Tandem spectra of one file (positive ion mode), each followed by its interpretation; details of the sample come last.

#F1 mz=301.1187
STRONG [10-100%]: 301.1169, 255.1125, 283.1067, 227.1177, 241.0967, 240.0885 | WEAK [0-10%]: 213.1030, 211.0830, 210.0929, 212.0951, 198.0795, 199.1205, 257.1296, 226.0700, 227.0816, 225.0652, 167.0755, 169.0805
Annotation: Ion C16H17N2O4+, likely [M+H]+ of C16H16N2O4; structure open. Confidence 0.81. It comes off at 20 s.
Annotated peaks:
- m/z 301.1169 C16H17N2O4+ precursor
- m/z 283.1067 C16H15N2O3+ loss of H2O
- m/z 257.1296 C15H17N2O2+ loss of CO2
- m/z 255.1125 C15H15N2O2+ loss of CH2O2
- m/z 241.0967 C14H13N2O2+ loss of C2H4O2
- m/z 240.0885 C14H12N2O2+•
- m/z 227.1177 C14H15N2O+ loss of C2H2O3
- m/z 227.0816 C13H11N2O2+ loss of C3H6O2
- m/z 225.0652 C13H9N2O2+ loss of C3H8O2
- m/z 213.1030 C13H13N2O+ loss of C3H4O3

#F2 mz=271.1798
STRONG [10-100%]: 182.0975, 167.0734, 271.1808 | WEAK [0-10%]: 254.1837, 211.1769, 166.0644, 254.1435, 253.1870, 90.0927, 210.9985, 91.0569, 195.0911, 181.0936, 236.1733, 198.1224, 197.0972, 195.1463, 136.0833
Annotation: C17H22N2O, seen as [M+H]+. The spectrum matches Doxylamine, c1cccc(C(C)(OCCN(C)C)c2ccccn2)c1 (MSI level 2). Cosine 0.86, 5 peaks. It comes off at 31 s.
Annotated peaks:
- m/z 271.1808 C17H23N2O+ precursor
- m/z 182.0975 C13H12N+ (piece *C(C)(c1ccccc1)c1ccccn1)
- m/z 167.0734 C12H9N+•

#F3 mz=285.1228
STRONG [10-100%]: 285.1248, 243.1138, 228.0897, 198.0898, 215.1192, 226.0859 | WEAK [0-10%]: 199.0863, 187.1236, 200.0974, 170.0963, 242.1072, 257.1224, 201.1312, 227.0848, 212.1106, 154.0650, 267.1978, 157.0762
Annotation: Ion C16H17N2O3+, likely [M+H]+ of C16H16N2O3; structure open. Confidence 0.73. It comes off at 31 s.
Annotated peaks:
- m/z 285.1248 C16H17N2O3+ precursor
- m/z 243.1138 C14H15N2O2+ loss of C2H2O
- m/z 228.0897 C13H12N2O2+•
- m/z 226.0859 C14H12NO2+ loss of C2H5NO
- m/z 215.1192 C13H15N2O+ loss of C3H2O2
- m/z 199.0863 C12H11N2O+ loss of C4H6O2
- m/z 187.1236 C12H15N2+ loss of C4H2O3
- m/z 170.0963 C12H12N+

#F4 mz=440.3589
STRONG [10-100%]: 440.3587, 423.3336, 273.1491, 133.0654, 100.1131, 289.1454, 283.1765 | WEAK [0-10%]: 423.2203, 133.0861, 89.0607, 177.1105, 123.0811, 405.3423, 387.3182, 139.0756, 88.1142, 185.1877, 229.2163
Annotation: Composition C22H50NO7+; not identified further. Confidence 0.99. It comes off at 70 s.
Annotated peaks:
- m/z 440.3587 C22H50NO7+ precursor
- m/z 423.3336 C22H47O7+ loss of NH3
- m/z 283.1765 C12H27O7+
- m/z 139.0756 C8H11O2+
- m/z 133.0861 C6H13O3+
- m/z 133.0654 C9H9O+
- m/z 123.0811 C8H11O+
- m/z 89.0607 C4H9O2+

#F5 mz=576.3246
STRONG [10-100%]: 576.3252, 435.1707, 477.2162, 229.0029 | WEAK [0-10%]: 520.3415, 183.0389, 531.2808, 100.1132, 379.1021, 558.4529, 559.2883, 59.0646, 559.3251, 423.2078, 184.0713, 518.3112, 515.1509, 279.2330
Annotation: Unassigned. It comes off at 109 s.

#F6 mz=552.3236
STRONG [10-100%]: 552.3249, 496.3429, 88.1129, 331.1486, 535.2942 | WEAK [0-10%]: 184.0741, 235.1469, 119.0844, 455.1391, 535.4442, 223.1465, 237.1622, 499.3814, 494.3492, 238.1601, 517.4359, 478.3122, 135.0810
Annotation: Level 4: C28H52NO4PS | [M+Na]+. It comes off at 141 s.
Annotated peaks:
- m/z 552.3249 C28H52NNaO4PS+ precursor
- m/z 135.0810 C9H11O+
- m/z 88.1129 C5H14N+

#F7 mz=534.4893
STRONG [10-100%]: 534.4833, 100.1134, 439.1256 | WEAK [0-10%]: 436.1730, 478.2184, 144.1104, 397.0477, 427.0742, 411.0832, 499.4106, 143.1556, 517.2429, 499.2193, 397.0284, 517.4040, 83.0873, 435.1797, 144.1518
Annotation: Unknown. It comes off at 234 s.

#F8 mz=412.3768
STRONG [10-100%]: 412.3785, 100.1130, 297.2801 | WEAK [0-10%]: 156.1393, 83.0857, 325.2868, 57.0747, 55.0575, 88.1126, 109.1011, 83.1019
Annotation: Composition C25H50NO3+; not identified further. Confidence 0.98. It comes off at 313 s.
Annotated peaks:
- m/z 412.3785 C25H50NO3+ precursor
- m/z 297.2801 C19H37O2+
- m/z 156.1393 C9H18NO+
- m/z 100.1130 C6H14N+
- m/z 83.0857 C6H11+

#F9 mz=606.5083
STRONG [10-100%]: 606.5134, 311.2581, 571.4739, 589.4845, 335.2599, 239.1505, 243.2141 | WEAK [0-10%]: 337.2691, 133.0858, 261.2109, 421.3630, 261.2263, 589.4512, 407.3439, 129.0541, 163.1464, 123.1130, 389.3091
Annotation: Composition C37H68NO5+; not identified further. Confidence 1.00. It comes off at 404 s.
Annotated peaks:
- m/z 606.5134 C37H68NO5+ precursor
- m/z 589.4845 C37H65O5+ loss of NH3
- m/z 571.4739 C37H63O4+ loss of H2O + NH3
- m/z 335.2599 C21H35O3+
- m/z 311.2581 C19H35O3+
- m/z 239.1505 C13H21NO3+•

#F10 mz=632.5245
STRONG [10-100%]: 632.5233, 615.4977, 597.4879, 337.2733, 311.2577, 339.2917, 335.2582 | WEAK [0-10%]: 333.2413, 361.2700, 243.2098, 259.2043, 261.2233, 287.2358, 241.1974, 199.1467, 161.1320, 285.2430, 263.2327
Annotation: Composition C39H70NO5+; not identified further. Confidence 1.00. It comes off at 417 s.
Annotated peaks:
- m/z 632.5233 C39H70NO5+ precursor
- m/z 615.4977 C39H67O5+ loss of NH3
- m/z 597.4879 C39H65O4+ loss of H2O + NH3
- m/z 337.2733 C21H37O3+
- m/z 335.2582 C21H35O3+
- m/z 333.2413 C21H33O3+
- m/z 311.2577 C19H35O3+
- m/z 287.2358 C20H31O+
- m/z 243.2098 C18H27+

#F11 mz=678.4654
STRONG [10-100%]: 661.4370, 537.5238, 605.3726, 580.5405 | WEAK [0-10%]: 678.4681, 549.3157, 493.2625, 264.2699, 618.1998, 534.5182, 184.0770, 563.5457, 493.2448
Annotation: Best formula C36H69N3O4S as [M+K]+; not identified further. It comes off at 423 s.
Annotated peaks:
- m/z 678.4681 C36H69KN3O4S+ precursor
- m/z 661.4370 C36H66KN2O4S+ loss of NH3
- m/z 605.3726 C32H58KN2O4S+ loss of C4H11N
- m/z 549.3157 C28H50KN2O4S+
- m/z 537.5238 C35H69O3+

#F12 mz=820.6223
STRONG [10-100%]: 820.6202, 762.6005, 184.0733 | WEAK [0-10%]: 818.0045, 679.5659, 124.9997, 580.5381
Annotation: ether phosphatidylcholine; PC O-40:6; C48H86NO7P; [M+H]+. It comes off at 431 s.
Annotated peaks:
- m/z 820.6202 C48H87NO7P+ precursor
- m/z 184.0733 C5H15NO4P+

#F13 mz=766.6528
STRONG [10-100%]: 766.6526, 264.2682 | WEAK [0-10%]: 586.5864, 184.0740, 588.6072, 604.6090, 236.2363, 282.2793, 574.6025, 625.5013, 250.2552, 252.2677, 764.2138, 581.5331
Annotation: Ion C46H88NO7+, likely [M+H-H2O]+ of C46H89NO8; structure open. Confidence 0.95. It comes off at 471 s.
Annotated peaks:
- m/z 766.6526 C46H88NO7+ precursor
- m/z 625.5013 C37H69O7+
- m/z 588.6072 C40H78NO+
- m/z 282.2793 C18H36NO+
- m/z 264.2682 C18H34N+
- m/z 252.2677 C17H34N+
- m/z 236.2363 C16H30N+
- m/z 184.0740 C9H12O4+•

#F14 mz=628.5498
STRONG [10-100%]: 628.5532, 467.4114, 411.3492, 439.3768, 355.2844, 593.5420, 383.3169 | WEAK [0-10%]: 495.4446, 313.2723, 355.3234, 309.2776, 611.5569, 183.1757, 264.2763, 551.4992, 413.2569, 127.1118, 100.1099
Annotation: Composition C37H74NO6+; not identified further. Confidence 1.00. It comes off at 492 s.
Annotated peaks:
- m/z 628.5532 C37H74NO6+ precursor
- m/z 495.4446 C34H57NO+•
- m/z 467.4114 C29H55O4+
- m/z 439.3768 C27H51O4+
- m/z 411.3492 C25H47O4+
- m/z 383.3169 C23H43O4+
- m/z 355.2844 C21H39O4+
- m/z 313.2723 C19H37O3+
- m/z 309.2776 C20H37O2+

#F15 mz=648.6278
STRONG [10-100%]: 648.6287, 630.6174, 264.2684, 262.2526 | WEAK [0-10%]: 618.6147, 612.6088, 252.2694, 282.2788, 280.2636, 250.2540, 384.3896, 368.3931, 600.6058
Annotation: Ion C42H82NO3+, likely [M+H]+ of C42H81NO3; structure open. Confidence 0.96. It comes off at 515 s.
Annotated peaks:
- m/z 648.6287 C42H82NO3+ precursor
- m/z 630.6174 C42H80NO2+ loss of H2O
- m/z 612.6088 C42H78NO+ loss of 2 H2O
- m/z 282.2788 C18H36NO+
- m/z 264.2684 C18H34N+
- m/z 262.2526 C18H32N+
- m/z 252.2694 C17H34N+

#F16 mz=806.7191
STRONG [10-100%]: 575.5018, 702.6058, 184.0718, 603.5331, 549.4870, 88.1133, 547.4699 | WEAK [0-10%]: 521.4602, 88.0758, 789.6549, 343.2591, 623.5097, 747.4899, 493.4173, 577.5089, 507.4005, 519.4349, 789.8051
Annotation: Ion C50H96NO6+, likely [M+NH4]+ of C50H92O6; structure open. Confidence 0.96. It comes off at 551 s.
Annotated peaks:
- m/z 603.5331 C39H71O4+
- m/z 575.5018 C37H67O4+
- m/z 549.4870 C35H65O4+
- m/z 547.4699 C35H63O4+

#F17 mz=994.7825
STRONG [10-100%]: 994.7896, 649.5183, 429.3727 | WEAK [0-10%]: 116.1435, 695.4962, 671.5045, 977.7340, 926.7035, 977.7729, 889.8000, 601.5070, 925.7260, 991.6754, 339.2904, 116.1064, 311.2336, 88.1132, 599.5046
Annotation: Precursor ion composition C65H104NO6+; no structure assigned. It comes off at 598 s.
Annotated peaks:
- m/z 994.7896 C65H104NO6+ precursor
- m/z 925.7260 C61H97O6+ loss of C4H7N
- m/z 889.8000 C63H103NO+•
- m/z 671.5045 C45H67O4+
- m/z 649.5183 C43H69O4+
- m/z 601.5070 C38H67NO4+•
- m/z 599.5046 C39H67O4+
- m/z 429.3727 C29H49O2+
- m/z 339.2904 C21H39O3+
- m/z 116.1435 C7H18N+
- m/z 116.1064 C6H14NO+

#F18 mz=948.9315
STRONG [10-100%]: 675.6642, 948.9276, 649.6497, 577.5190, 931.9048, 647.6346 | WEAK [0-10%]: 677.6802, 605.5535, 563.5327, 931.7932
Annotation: Tentative composition C61H122NO5+. It comes off at 719 s.
Annotated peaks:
- m/z 948.9276 C61H122NO5+ precursor
- m/z 931.9048 C61H119O5+ loss of NH3
- m/z 675.6642 C45H87O3+
- m/z 649.6497 C43H85O3+
- m/z 647.6346 C43H83O3+

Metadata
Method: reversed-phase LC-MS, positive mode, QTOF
Run type: pooled QC
Title: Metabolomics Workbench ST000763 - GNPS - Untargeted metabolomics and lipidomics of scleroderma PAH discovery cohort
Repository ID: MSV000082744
